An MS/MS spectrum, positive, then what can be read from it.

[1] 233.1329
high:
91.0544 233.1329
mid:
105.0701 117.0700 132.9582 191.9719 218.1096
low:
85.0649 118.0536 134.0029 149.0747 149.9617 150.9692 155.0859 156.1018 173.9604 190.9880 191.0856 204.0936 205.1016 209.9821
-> Ion formula C18H17+; adduct and structure open. (p = 1.00). Eluted at 7.7 min.
Candidates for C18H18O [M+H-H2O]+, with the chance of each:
  CC(C)(O)C1c2ccccc2C=Cc2ccccc21 (0.10)
  CC(O)C=C1c2ccccc2CCc2ccccc21 (in silico) (0.05)
  1'-methylspiro[1,3-dihydroindene-2,2'-3H-indene]-1'-ol, CC1(O)c2ccccc2CC12Cc1ccccc1C2 (0.05)
  CC1c2ccccc2C=Cc2ccccc2C1(C)O (0.04)
  CC1(O)CCC2c3ccccc3C1c1ccccc12 (0.03)
  none of these (0.73)

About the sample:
Organism or sample type: Bacteroides thetaiotaomicron
MS platform: Q Exactive
Method: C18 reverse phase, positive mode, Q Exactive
Strain: VPI-5482
Time: 0 h
Treatment: Ketchup extract
Extract: C18 SPE, methanol-water (1:1)
Medium: PSB
Data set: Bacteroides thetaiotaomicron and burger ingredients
